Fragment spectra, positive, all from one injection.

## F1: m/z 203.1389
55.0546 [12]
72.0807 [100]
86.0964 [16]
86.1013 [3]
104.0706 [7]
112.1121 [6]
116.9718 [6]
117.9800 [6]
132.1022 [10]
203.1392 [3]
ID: The ion is C9H19N2O3+. Likely class: Carboxylic acids and derivatives. (p = 1.00). Elutes at 1.9 min.
Assigned peaks: m/z 55.0546 C4H7+ (loss of C5H12N2O3) | m/z 72.0807 C4H10N+ (loss of C5H9NO3) | m/z 86.0964 C5H12N+ (loss of C4H7NO3) | m/z 104.0706 C4H10NO2+ (loss of C5H9NO) | m/z 112.1121 C7H14N+ (loss of C2H5NO3) | m/z 132.1022 C6H14NO2+ (loss of C3H5NO) | m/z 203.1392 C9H19N2O3+ precursor

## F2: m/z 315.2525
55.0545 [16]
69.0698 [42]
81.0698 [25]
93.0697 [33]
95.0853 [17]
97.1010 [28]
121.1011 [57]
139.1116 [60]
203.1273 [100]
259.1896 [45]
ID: C18H34O4, seen as [M+H]+. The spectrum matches Dibutyl sebacate, CCCCOC(=O)CCCCCCCCC(=O)OCCCC (MSI level 2). Elutes at 1.9 min.
Assigned peaks: m/z 55.0545 C4H7+ | m/z 69.0698 C5H9+ | m/z 81.0698 C6H9+ | m/z 93.0697 C7H9+ | m/z 95.0853 C7H11+ | m/z 97.1010 C7H13+ | m/z 121.1011 C9H13+ (loss of C9H22O4) | m/z 139.1116 C9H15O+ (loss of C9H20O3) | m/z 203.1273 C10H19O4+ (loss of C8H16) | m/z 259.1896 C14H27O4+ (loss of C4H8)

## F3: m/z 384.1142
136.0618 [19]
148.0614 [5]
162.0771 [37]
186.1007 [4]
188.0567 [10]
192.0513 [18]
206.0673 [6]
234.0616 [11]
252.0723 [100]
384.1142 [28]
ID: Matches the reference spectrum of S-N6-succinyladenosine. Formula C14H17N5O8, ion [M+H]+, structure O=C(O)CC(Nc1ncnc2c1ncn2C1OC(CO)C(O)C1O)C(=O)O. Elutes at 2.0 min.
Assigned peaks: m/z 136.0618 C5H6N5+ protonated adenine | m/z 148.0614 C6H6N5+ | m/z 162.0771 C7H8N5+ | m/z 188.0567 C8H6N5O+ (loss of C6H12O7) | m/z 192.0513 C7H6N5O2+ (loss of C7H12O6) | m/z 206.0673 C8H8N5O2+ (loss of C6H10O6) | m/z 234.0616 C9H8N5O3+ (loss of C5H10O5) | m/z 252.0723 C9H10N5O4+ (loss of C5H8O4) | m/z 384.1142 C14H18N5O8+ precursor

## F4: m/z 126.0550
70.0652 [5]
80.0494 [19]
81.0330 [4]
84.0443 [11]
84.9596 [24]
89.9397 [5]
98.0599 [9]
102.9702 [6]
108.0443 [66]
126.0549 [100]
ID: C6H8NO2+; most likely C6H7NO2 as [M+H]+. No structure assigned. Likely class: Phenols. (p = 0.93). Elutes at 2.0 min.
Candidates for C6H7NO2 [M+H]+, with the chance of each: 4-aminobenzene-1,3-diol, Nc1ccc(O)cc1O: 14% | 4-Aminocatechol, Nc1ccc(O)c(O)c1: 12% | 3-aminobenzene-1,2-diol, Nc1cccc(O)c1O: 7% | 2-aminobenzene-1,3-diol, Nc1c(O)cccc1O: 5% | aminohydroquinone, Nc1cc(O)ccc1O: 4% | other: 58%
Assigned peaks: m/z 70.0652 C4H8N+ (loss of C2O2) | m/z 80.0494 C5H6N+ (loss of CH2O2) | m/z 81.0330 C5H5O+ (loss of CH3NO) | m/z 84.0443 C4H6NO+ (loss of C2H2O) | m/z 98.0599 C5H8NO+ (loss of CO) | m/z 108.0443 C6H6NO+ (loss of H2O) | m/z 126.0549 C6H8NO2+ precursor

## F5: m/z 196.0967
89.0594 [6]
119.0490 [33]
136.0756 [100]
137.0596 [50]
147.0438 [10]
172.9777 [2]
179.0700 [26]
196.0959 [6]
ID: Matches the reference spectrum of Tyrosine methyl ester. Formula C10H13NO3, ion [M+H]+, structure COC(=O)C(N)Cc1ccc(O)cc1. A positional isomer or stereoisomer could give the same spectrum. Elutes at 2.1 min.
Assigned peaks: m/z 119.0490 C8H7O+ (loss of C2H7NO2) | m/z 136.0756 C8H10NO+ tyrosine immonium | m/z 137.0596 C8H9O2+ (loss of C2H5NO) | m/z 147.0438 C9H7O2+ (loss of CH7NO) | m/z 179.0700 C10H11O3+ (loss of NH3) | m/z 196.0959 C10H14NO3+ precursor

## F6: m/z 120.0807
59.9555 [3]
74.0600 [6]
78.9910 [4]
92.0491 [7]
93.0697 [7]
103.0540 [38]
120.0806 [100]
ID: The ion is C8H10N+. (p = 1.00). Elutes at 2.1 min.
Assigned peaks: m/z 92.0491 C6H6N+ (loss of C2H4) | m/z 93.0697 C7H9+ (loss of HCN) | m/z 103.0540 C8H7+ (loss of NH3) | m/z 120.0806 C8H10N+ precursor

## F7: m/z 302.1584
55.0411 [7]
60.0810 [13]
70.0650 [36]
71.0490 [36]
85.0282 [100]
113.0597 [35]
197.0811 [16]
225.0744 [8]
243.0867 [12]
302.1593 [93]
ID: Lipid: CAR 7:2;O2 (C14H23NO6, [M+H]+). The places of the oxygens and of any double bond are not determined. Elutes at 2.1 min.
Assigned peaks: m/z 60.0810 C3H10N+ | m/z 70.0650 C4H8N+ | m/z 71.0490 C4H7O+ | m/z 85.0282 C4H5O2+ | m/z 113.0597 C6H9O2+ (loss of C8H15NO4) | m/z 197.0811 C10H13O4+ (loss of C4H11NO2) | m/z 243.0867 C11H15O6+ (loss of C3H9N) | m/z 302.1593 C14H24NO6+ precursor

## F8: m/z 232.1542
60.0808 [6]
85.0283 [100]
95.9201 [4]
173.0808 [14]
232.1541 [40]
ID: The ion is C11H22NO4+. Likely class: Fatty Acyls. (p = 1.00). Elutes at 2.1 min.
Assigned peaks: m/z 60.0808 C3H10N+ (loss of C8H12O4) | m/z 85.0283 C4H5O2+ (loss of C7H17NO2) | m/z 173.0808 C8H13O4+ (loss of C3H9N) | m/z 232.1541 C11H22NO4+ precursor

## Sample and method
Species: Mus musculus
Mass spectrometer: Q Exactive
Study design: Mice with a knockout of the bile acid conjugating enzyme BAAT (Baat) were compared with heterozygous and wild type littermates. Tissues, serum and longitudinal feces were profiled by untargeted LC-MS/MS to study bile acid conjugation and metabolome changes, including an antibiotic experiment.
Genotype: wild type
Material: liver
Extract: 70% methanol
Dataset: BAAT knockout mouse metabolome
Accession: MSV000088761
